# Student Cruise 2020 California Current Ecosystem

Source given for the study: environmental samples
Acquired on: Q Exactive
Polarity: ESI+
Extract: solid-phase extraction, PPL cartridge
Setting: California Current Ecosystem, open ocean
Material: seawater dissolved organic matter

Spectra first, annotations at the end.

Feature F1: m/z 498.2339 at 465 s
(109.065,464) "C7H9O+",(176.107,508) "C11H14NO+"
(241.124,450),(269.118,474) "C17H17O3+"
(283.133,637),(311.128,559)
(325.143,646),(329.139,555)
(343.154,654),(353.138,521)
(357.136,505),(357.164,470)
(371.148,752),(385.165,702) "C22H25O6+"
(389.161,581) "C21H25O7+",(399.142,492)
(403.176,1000) "C22H27O7+ (loss of C2H9NO3)",(413.153,440)
(431.169,874),(449.183,975) "C23H29O9+ (loss of CH7NO)"
(462.238,677),(463.197,607) "C24H31O9+ (loss of H2O + NH3)"
Feature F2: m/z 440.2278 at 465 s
(267.139,399),(285.149,525)
(299.128,424),(299.165,422) "C19H23O3+"
(313.107,415),(313.144,740) "C19H21O4+"
(317.139,444),(327.160,708) "C20H23O4+"
(331.155,458) "C19H23O5+",(345.133,425)
(345.170,1000) "C20H25O5+ (loss of C2H9NO3)",(355.154,467) "C21H23O5+ (loss of CH11NO3)"
(359.186,394) "C21H27O5+ (loss of CH7NO3)",(363.143,489)
(363.181,401) "C20H27O6+ (loss of C2H7NO2)",(373.165,857) "C21H25O6+ (loss of CH9NO2)"
(377.200,394),(387.180,408) "C22H27O6+ (loss of 2 H2O + NH3)"
(391.137,567),(391.177,944) "C21H27O7+ (loss of CH7NO)"
(405.194,997),(423.210,611)
Feature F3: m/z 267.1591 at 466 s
(93.070,139) "C7H9+",(95.086,106) "C7H11+"
(97.065,302) "C6H9O+",(119.086,94) "C9H11+"
(123.081,148) "C8H11O+",(129.091,117) "C7H13O2+"
(133.101,88) "C10H13+",(139.075,115) "C8H11O2+"
(147.080,87) "C10H11O+",(151.075,147) "C9H11O2+"
(151.112,163) "C10H15O+",(161.096,90) "C11H13O+"
(165.091,512) "C10H13O2+",(175.112,117) "C12H15O+ (loss of C3H8O3)"
(189.127,203) "C13H17O+ (loss of C2H6O3)",(193.122,336) "C12H17O2+ (loss of C3H6O2)"
(199.112,84) "C14H15O+ (loss of CH8O3)",(207.103,104) "C12H15O3+ (loss of C3H8O)"
(207.138,1000) "C13H19O2+ (loss of C2H4O2)",(217.122,518) "C14H17O2+ (loss of CH6O2)"
(235.133,985) "C14H19O3+ (loss of CH4O)",(267.159,863) "C15H23O4+ precursor"
Feature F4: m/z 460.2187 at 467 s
(95.050,451) "C6H7O+",(109.065,469) "C7H9O+"
(213.093,440) "C14H13O2+",(227.108,453)
(231.102,609) "C14H15O3+",(245.117,624) "C15H17O3+"
(273.112,893),(287.128,598)
(291.123,646),(301.107,748)
(305.139,695),(315.123,505)
(319.118,737),(333.133,1000) "C18H21O6+"
(347.149,479) "C19H23O6+",(351.144,735) "C18H23O7+"
(361.128,600),(365.160,798) "C19H25O7+ (loss of C2H9NO3)"
(379.138,791),(393.153,983)
(411.167,950) "C20H27O9+ (loss of CH7NO)",(425.180,496)
Feature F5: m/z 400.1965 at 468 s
(203.107,373) "C13H15O2+",(213.092,364) "C14H13O2+"
(217.122,356) "C14H17O2+",(231.102,499)
(245.117,682),(259.097,368)
(259.133,327) "C16H19O3+",(263.128,321) "C15H19O4+"
(273.113,697) "C16H17O4+",(277.144,344) "C16H21O4+"
(287.128,365) "C17H19O4+",(291.123,704) "C16H19O5+"
(301.107,283) "C17H17O5+ (loss of C2H13NO3)",(305.139,779) "C17H21O5+ (loss of C2H9NO3)"
(319.118,458) "C17H19O6+ (loss of C2H11NO2)",(323.149,442) "C17H23O6+ (loss of C2H7NO2)"
(333.134,650) "C18H21O6+ (loss of CH9NO2)",(333.170,355)
(351.144,1000) "C18H23O7+ (loss of CH7NO)",(351.181,320)
(365.159,501),(383.169,318)
Feature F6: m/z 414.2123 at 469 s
(181.122,1000) "C11H17O2+",(231.101,314)
(241.123,425),(245.117,391)
(259.134,580),(269.118,349) "C17H17O3+"
(273.113,319),(273.149,357) "C17H21O3+"
(287.129,675) "C17H19O4+",(301.144,455) "C18H21O4+"
(305.103,318),(305.139,567) "C17H21O5+"
(315.124,394) "C18H19O5+ (loss of C2H13NO3)",(319.155,763) "C18H23O5+ (loss of C2H9NO3)"
(329.139,309) "C19H21O5+ (loss of CH11NO3)",(333.134,370) "C18H21O6+ (loss of C2H11NO2)"
(333.171,310) "C19H25O5+ (loss of CH7NO3)",(337.166,333) "C18H25O6+ (loss of C2H7NO2)"
(347.150,765) "C19H23O6+ (loss of CH9NO2)",(365.161,941) "C19H25O7+ (loss of CH7NO)"
(379.176,590) "C20H27O7+ (loss of H2O + NH3)",(397.188,421)
Feature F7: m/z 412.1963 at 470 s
(181.122,354) "C11H17O2+",(229.122,281) "C15H17O2+"
(245.117,424) "C15H17O3+",(257.118,355)
(259.133,387) "C16H19O3+",(271.133,275) "C17H19O3+"
(285.113,342) "C17H17O4+",(285.149,340) "C18H21O3+"
(287.128,1000) "C17H19O4+",(289.144,256) "C17H21O4+"
(299.165,253) "C19H23O3+",(303.123,370) "C17H19O5+"
(317.139,487) "C18H21O5+ (loss of C2H9NO3)",(327.160,302)
(335.149,333) "C18H23O6+ (loss of C2H7NO2)",(345.133,370)
(345.170,725),(359.186,321)
(363.144,709),(377.158,339)
(377.197,370),(395.170,284)
Feature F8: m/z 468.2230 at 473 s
(109.065,471) "C7H9O+",(253.124,491) "C17H17O2+"
(267.138,431),(271.134,443) "C17H19O3+"
(281.118,437),(295.133,445)
(299.129,526),(313.144,638)
(323.129,443) "C20H19O4+",(327.124,387)
(327.160,479) "C20H23O4+",(341.139,851) "C20H21O5+"
(355.154,581) "C21H23O5+",(359.149,647) "C20H23O6+"
(373.165,738) "C21H25O6+ (loss of C2H9NO3)",(387.142,400)
(391.179,463),(401.157,785)
(405.193,395) "C22H29O7+ (loss of CH5NO2)",(419.172,1000) "C22H27O8+ (loss of CH7NO)"
(433.180,715),(451.198,523) "C23H31O9+ (loss of NH3)"
Feature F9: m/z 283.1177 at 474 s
(107.086,62) "C8H11+",(109.065,248) "C7H9O+"
(125.096,71) "C8H13O+",(135.081,72) "C9H11O+"
(149.060,126) "C9H9O2+",(149.096,52) "C10H13O+"
(163.075,52) "C10H11O2+",(165.091,332) "C10H13O2+"
(177.055,45) "C10H9O3+",(177.091,42) "C11H13O2+"
(183.102,41) "C10H15O3+",(191.071,71) "C11H11O3+ (loss of C3H8O3)"
(191.107,133) "C12H15O2+ (loss of C2H4O4)",(205.123,68) "C13H17O2+ (loss of CH2O4)"
(209.081,1000) "C11H13O4+ (loss of C3H6O2)",(209.117,64)
(215.107,63),(223.133,92)
(227.091,277) "C11H15O5+ (loss of C3H4O)",(233.117,130)
(251.091,41) "C13H15O5+ (loss of CH4O)",(251.128,71)
Feature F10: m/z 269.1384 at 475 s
(93.071,147) "C7H9+",(105.070,167) "C8H9+"
(107.086,237) "C8H11+",(117.070,222) "C9H9+"
(121.065,383) "C8H9O+",(121.102,156) "C9H13+"
(131.086,338) "C10H11+",(135.081,378) "C9H11O+"
(141.070,363) "C11H9+",(145.065,237) "C10H9O+"
(145.101,131) "C11H13+",(149.096,311) "C10H13O+"
(159.081,850) "C11H11O+",(163.075,198) "C10H11O2+"
(177.091,500) "C11H13O2+ (loss of C3H8O3)",(187.076,1000) "C12H11O2+ (loss of C2H10O3)"
(191.107,288) "C12H15O2+ (loss of C2H6O3)",(195.102,442) "C11H15O3+ (loss of C3H6O2)"
(205.086,447) "C12H13O3+ (loss of C2H8O2)",(209.117,548) "C12H17O3+ (loss of C2H4O2)"
(219.102,329) "C13H15O3+ (loss of CH6O2)",(237.112,384) "C13H17O4+ (loss of CH4O)"
Feature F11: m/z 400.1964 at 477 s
(109.065,366) "C7H9O+",(185.096,334) "C13H13O+"
(203.107,379) "C13H15O2+",(213.092,422) "C14H13O2+"
(217.122,356) "C14H17O2+",(227.107,364)
(231.102,480),(245.117,725)
(259.097,383),(259.133,323) "C16H19O3+"
(263.129,401) "C15H19O4+",(273.113,724) "C16H17O4+"
(277.144,356) "C16H21O4+",(287.129,603) "C17H19O4+"
(291.123,668) "C16H19O5+",(305.139,781) "C17H21O5+ (loss of C2H9NO3)"
(319.118,485) "C17H19O6+ (loss of C2H11NO2)",(323.149,484) "C17H23O6+ (loss of C2H7NO2)"
(333.134,788) "C18H21O6+ (loss of CH9NO2)",(333.171,322)
(351.144,1000) "C18H23O7+ (loss of CH7NO)",(365.160,462) "C19H25O7+ (loss of H2O + NH3)"
Feature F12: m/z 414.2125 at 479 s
(217.122,286) "C14H17O2+",(227.107,399) "C15H15O2+"
(231.102,274),(241.123,385)
(245.118,451),(259.134,580)
(269.118,297) "C17H17O3+",(273.113,317)
(273.149,347) "C17H21O3+",(277.144,310) "C16H21O4+"
(287.128,728) "C17H19O4+",(301.144,463) "C18H21O4+"
(305.139,590) "C17H21O5+",(315.123,396) "C18H19O5+ (loss of C2H13NO3)"
(319.155,780) "C18H23O5+ (loss of C2H9NO3)",(329.139,272) "C19H21O5+ (loss of CH11NO3)"
(333.134,526) "C18H21O6+ (loss of C2H11NO2)",(337.165,358) "C18H25O6+ (loss of C2H7NO2)"
(347.149,732) "C19H23O6+ (loss of CH9NO2)",(365.160,1000) "C19H25O7+ (loss of CH7NO)"
(379.176,578) "C20H27O7+ (loss of H2O + NH3)",(397.188,333) "C20H29O8+ (loss of NH3)"
Feature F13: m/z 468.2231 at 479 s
(79.055,599) "C6H7+",(133.101,411) "C10H13+"
(159.081,374) "C11H11O+",(253.123,408) "C17H17O2+"
(267.138,424),(271.134,374) "C17H19O3+"
(281.118,422),(295.134,422)
(299.129,437),(313.144,521)
(327.160,393) "C20H23O4+",(341.139,577) "C20H21O5+"
(355.154,474) "C21H23O5+",(355.192,379) "C22H27O4+"
(359.150,640) "C20H23O6+",(373.165,825) "C21H25O6+ (loss of C2H9NO3)"
(387.141,377),(391.177,454) "C21H27O7+ (loss of C2H7NO2)"
(401.156,647),(419.171,1000) "C22H27O8+ (loss of CH7NO)"
(433.181,569),(451.197,457) "C23H31O9+ (loss of NH3)"
Feature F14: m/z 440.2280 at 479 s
(253.123,386),(267.138,447)
(271.133,393),(285.113,459)
(285.149,508),(299.128,387)
(299.165,414) "C19H23O3+",(313.144,714) "C19H21O4+"
(327.160,587) "C20H23O4+",(331.118,426)
(331.155,571) "C19H23O5+",(341.139,424) "C20H21O5+ (loss of C2H13NO3)"
(345.133,395),(345.171,870) "C20H25O5+ (loss of C2H9NO3)"
(359.149,694) "C20H23O6+ (loss of C2H11NO2)",(363.144,426)
(363.182,388) "C20H27O6+ (loss of C2H7NO2)",(373.165,916) "C21H25O6+ (loss of CH9NO2)"
(391.137,589),(391.176,1000) "C21H27O7+ (loss of CH7NO)"
(405.193,851),(423.210,499)
Feature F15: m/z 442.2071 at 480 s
(227.108,366) "C15H15O2+",(245.117,376) "C15H17O3+"
(255.102,375),(269.118,395)
(273.113,471),(287.129,420)
(301.144,369) "C18H21O4+",(305.139,424) "C17H21O5+"
(315.123,626) "C18H19O5+",(315.160,403) "C19H23O4+"
(329.139,368) "C19H21O5+",(329.176,408) "C20H25O4+"
(333.134,562) "C18H21O6+",(347.149,637) "C19H23O6+ (loss of C2H9NO3)"
(347.186,350) "C20H27O5+ (loss of CH5NO4)",(361.128,438) "C19H21O7+ (loss of C2H11NO2)"
(365.160,482) "C19H25O7+ (loss of C2H7NO2)",(375.143,546)
(375.182,556),(393.155,1000) "C20H25O8+ (loss of CH7NO)"
(407.162,444),(425.180,370)
Feature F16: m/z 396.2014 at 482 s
(80.050,301) "C5H6N+",(95.086,802) "C7H11+"
(122.060,190) "C7H8NO+",(140.071,252) "C7H10NO2+"
(145.101,560) "C11H13+",(155.107,199) "C9H15O2+"
(157.101,313) "C12H13+",(173.096,267) "C12H13O+"
(182.081,196) "C9H12NO3+",(185.096,281) "C13H13O+"
(198.185,195) "C12H24NO+",(201.091,488) "C13H13O2+"
(202.123,278) "C13H16NO+",(205.122,189) "C13H17O2+"
(217.122,366) "C14H17O2+",(234.149,287) "C14H20NO2+"
(245.117,273) "C15H17O3+",(262.144,842) "C15H20NO3+"
(276.159,1000) "C16H22NO3+",(277.143,191) "C16H21O4+"
(294.170,380) "C16H24NO4+",(336.181,756) "C18H26NO5+ (loss of C2H4O2)"
Feature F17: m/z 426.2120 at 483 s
(101.060,468) "C5H9O2+",(229.122,344) "C15H17O2+"
(243.138,382) "C16H19O2+",(253.123,396)
(257.118,368),(271.133,610)
(281.118,309) "C18H17O3+",(285.149,443) "C18H21O3+"
(289.144,368) "C17H21O4+",(299.129,634) "C18H19O4+"
(303.159,347) "C18H23O4+",(313.144,484) "C19H21O4+"
(317.139,538) "C18H21O5+",(327.123,300) "C19H19O5+ (loss of C2H13NO3)"
(331.154,1000) "C19H23O5+ (loss of C2H9NO3)",(345.133,405)
(349.165,485) "C19H25O6+ (loss of C2H7NO2)",(359.149,688) "C20H23O6+ (loss of CH9NO2)"
(363.181,365) "C20H27O6+ (loss of CH5NO2)",(377.160,997) "C20H25O7+ (loss of CH7NO)"
(391.175,652),(409.187,500) "C21H29O8+ (loss of NH3)"
Feature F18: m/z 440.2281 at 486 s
(95.086,393) "C7H11+",(107.086,486) "C8H11+"
(121.102,368) "C9H13+",(137.096,485) "C9H13O+"
(229.123,372) "C15H17O2+",(267.138,394)
(271.134,378),(285.113,393)
(285.149,524),(295.133,366) "C19H19O3+"
(299.165,379) "C19H23O3+",(313.144,597) "C19H21O4+"
(327.160,520) "C20H23O4+",(331.155,564) "C19H23O5+"
(345.170,834) "C20H25O5+ (loss of C2H9NO3)",(363.181,391) "C20H27O6+ (loss of C2H7NO2)"
(366.300,383),(373.165,872) "C21H25O6+ (loss of CH9NO2)"
(391.136,409),(391.176,1000) "C21H27O7+ (loss of CH7NO)"
(405.192,892) "C22H29O7+ (loss of H2O + NH3)",(423.208,460)
Feature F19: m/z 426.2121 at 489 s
(215.107,311) "C14H15O2+",(229.123,370) "C15H17O2+"
(239.107,338),(243.138,369) "C16H19O2+"
(253.123,383),(257.118,483)
(271.134,646),(285.113,334)
(285.149,420) "C18H21O3+",(289.144,336) "C17H21O4+"
(299.129,716) "C18H19O4+",(303.160,348) "C18H23O4+"
(313.144,426) "C19H21O4+",(317.139,592) "C18H21O5+"
(331.155,885) "C19H23O5+ (loss of C2H9NO3)",(345.134,334) "C19H21O6+ (loss of C2H11NO2)"
(349.165,481) "C19H25O6+ (loss of C2H7NO2)",(359.149,736) "C20H23O6+ (loss of CH9NO2)"
(363.181,313) "C20H27O6+ (loss of CH5NO2)",(377.160,1000) "C20H25O7+ (loss of CH7NO)"
(391.173,717),(409.186,461) "C21H29O8+ (loss of NH3)"
Feature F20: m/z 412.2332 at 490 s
(215.107,284) "C14H15O2+",(229.122,305)
(243.102,299),(257.118,401)
(259.133,341),(285.113,416)
(285.149,277) "C18H21O3+",(287.128,740)
(289.144,287),(299.165,401) "C19H23O3+"
(303.123,420),(303.159,287) "C18H23O4+"
(317.139,518) "C18H21O5+ (loss of C3H13NO2)",(317.175,450) "C19H25O4+ (loss of C2H9NO3)"
(335.149,407) "C18H23O6+ (loss of C3H11NO)",(345.133,377)
(345.170,1000) "C20H25O5+ (loss of CH9NO2)",(363.143,618)
(363.181,579) "C20H27O6+ (loss of CH7NO)",(377.159,340)
(377.197,347) "C21H29O6+ (loss of H2O + NH3)",(395.165,309)
Feature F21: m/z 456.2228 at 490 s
(227.107,421) "C15H15O2+",(241.123,435) "C16H17O2+"
(245.117,404) "C15H17O3+",(269.118,655)
(283.133,560),(287.129,505)
(297.113,403),(301.144,690)
(311.128,479) "C19H19O4+",(315.123,453)
(319.155,417) "C18H23O5+",(329.139,812) "C19H21O5+"
(343.155,585) "C20H23O5+",(347.150,641) "C19H23O6+"
(357.133,562) "C20H21O6+ (loss of C2H13NO3)",(361.165,807) "C20H25O6+ (loss of C2H9NO3)"
(375.144,505),(379.177,480) "C20H27O7+ (loss of C2H7NO2)"
(389.160,825) "C21H25O7+ (loss of CH9NO2)",(407.172,1000) "C21H27O8+ (loss of CH7NO)"
(421.181,478),(439.199,404)
Feature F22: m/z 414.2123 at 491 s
(199.112,311) "C14H15O+",(217.122,328) "C14H17O2+"
(227.107,372) "C15H15O2+",(231.102,304)
(241.123,377),(245.117,524)
(259.134,562),(273.113,348)
(273.149,279) "C17H21O3+",(277.144,277) "C16H21O4+"
(287.128,826) "C17H19O4+",(291.159,274) "C17H23O4+"
(301.144,441) "C18H21O4+",(305.139,579) "C17H21O5+"
(315.123,391) "C18H19O5+ (loss of C2H13NO3)",(319.154,760) "C18H23O5+ (loss of C2H9NO3)"
(333.133,453) "C18H21O6+ (loss of C2H11NO2)",(337.165,375) "C18H25O6+ (loss of C2H7NO2)"
(347.149,762) "C19H23O6+ (loss of CH9NO2)",(351.181,284) "C19H27O6+ (loss of CH5NO2)"
(365.160,1000) "C19H25O7+ (loss of CH7NO)",(379.175,542)
Feature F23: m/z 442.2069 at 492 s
(227.108,399) "C15H15O2+",(245.117,409) "C15H17O3+"
(255.102,441),(273.113,443)
(287.129,577),(301.144,397) "C18H21O4+"
(305.139,415) "C17H21O5+",(315.123,691) "C18H19O5+"
(315.159,428) "C19H23O4+",(319.155,414) "C18H23O5+"
(329.176,429) "C20H25O4+",(333.134,661) "C18H21O6+"
(347.149,760) "C19H23O6+ (loss of C2H9NO3)",(347.187,436) "C20H27O5+ (loss of CH5NO4)"
(361.128,490) "C19H21O7+ (loss of C2H11NO2)",(365.160,443) "C19H25O7+ (loss of C2H7NO2)"
(375.143,745),(375.182,646)
(379.175,770),(393.155,1000) "C20H25O8+ (loss of CH7NO)"
(393.193,428),(407.162,441)
Feature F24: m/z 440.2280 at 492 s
(178.123,296) "C11H16NO+",(253.123,276)
(257.118,288),(267.139,371)
(271.133,293),(285.149,401)
(299.128,261),(299.165,262) "C19H23O3+"
(313.144,559) "C19H21O4+",(327.160,481) "C20H23O4+"
(331.155,466) "C19H23O5+",(341.139,493) "C20H21O5+ (loss of C2H13NO3)"
(345.133,253),(345.170,685) "C20H25O5+ (loss of C2H9NO3)"
(359.149,605) "C20H23O6+ (loss of C2H11NO2)",(359.187,271) "C21H27O5+ (loss of CH7NO3)"
(363.181,315) "C20H27O6+ (loss of C2H7NO2)",(373.165,779) "C21H25O6+ (loss of CH9NO2)"
(391.137,278),(391.176,1000) "C21H27O7+ (loss of CH7NO)"
(405.191,580) "C22H29O7+ (loss of H2O + NH3)",(423.209,363)
Feature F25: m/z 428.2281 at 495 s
(143.070,961) "C7H11O3+",(165.091,772) "C10H13O2+"
(223.096,887),(245.117,853)
(255.139,478),(273.113,605)
(273.149,623),(277.144,812) "C16H21O4+"
(287.128,477),(287.165,572) "C18H23O3+"
(301.144,806) "C18H21O4+",(305.139,700)
(315.160,826) "C19H23O4+",(319.118,503)
(319.155,604) "C18H23O5+",(333.170,1000) "C19H25O5+ (loss of C2H9NO3)"
(347.149,602) "C19H23O6+ (loss of C2H11NO2)",(361.165,845) "C20H25O6+ (loss of CH9NO2)"
(379.138,610),(379.176,965) "C20H27O7+ (loss of CH7NO)"
(390.202,466),(393.190,627)

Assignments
F1 (498.2339): Ion formula C24H36NO10+; adduct and structure open.
F2 (440.2278): Ion C22H34NO8+, likely [M+NH4]+ of C22H30O8; structure open.
F3 (267.1591): Ion formula C15H23O4+; adduct and structure open.
F4 (460.2187): Ion C21H34NO10+, likely [M+NH4]+ of C21H30O10; structure open.
F5 (400.1965): Ion formula C19H30NO8+; adduct and structure open. Estimated probability 1.00.
F6 (414.2123): Ion C20H32NO8+, likely [M+NH4]+ of C20H28O8; structure open.
F7 (412.1963): Ion C20H30NO8+, likely [M+NH4]+ of C20H26O8; structure open.
F8 (468.2230): Ion formula C23H34NO9+; adduct and structure open.
F9 (283.1177): Ion C14H19O6+, likely [M+H]+ of C14H18O6; structure open.
F10 (269.1384): Ion C14H21O5+, likely [M+H]+ of C14H20O5; structure open.
Candidates for C14H20O5 [M+H]+, with the chance of each: COC(=O)CC=CCC1C(=O)CCC1CC(=O)OC 22% | none of these 78%
F11 (400.1964): Ion C19H30NO8+, likely [M+NH4]+ of C19H26O8; structure open. Estimated probability 0.98.
F12 (414.2125): Ion C20H32NO8+, likely [M+NH4]+ of C20H28O8; structure open.
F13 (468.2231): Ion C23H34NO9+, likely [M+NH4]+ of C23H30O9; structure open.
F14 (440.2280): Ion C22H34NO8+, likely [M+NH4]+ of C22H30O8; structure open. Estimated probability 0.99.
F15 (442.2071): Ion C21H32NO9+, likely [M+NH4]+ of C21H28O9; structure open. Estimated probability 1.00.
F16 (396.2014): Ion formula C20H30NO7+; adduct and structure open. Estimated probability 1.00.
F17 (426.2120): Ion C21H32NO8+, likely [M+NH4]+ of C21H28O8; structure open. Estimated probability 0.95.
F18 (440.2281): Ion C22H34NO8+, likely [M+NH4]+ of C22H30O8; structure open.
F19 (426.2121): Ion C21H32NO8+, likely [M+NH4]+ of C21H28O8; structure open. Estimated probability 0.93.
F20 (412.2332): Ion C21H34NO7+, likely [M+NH4]+ of C21H30O7; structure open. Estimated probability 0.98.
F21 (456.2228): Ion C22H34NO9+, likely [M+NH4]+ of C22H30O9; structure open. Estimated probability 0.97.
F22 (414.2123): Ion C20H32NO8+, likely [M+NH4]+ of C20H28O8; structure open.
F23 (442.2069): Ion C21H32NO9+, likely [M+NH4]+ of C21H28O9; structure open.
F24 (440.2280): Ion formula C22H34NO8+; adduct and structure open. Estimated probability 1.00.
F25 (428.2281): Ion C21H34NO8+, likely [M+NH4]+ of C21H30O8; structure open.
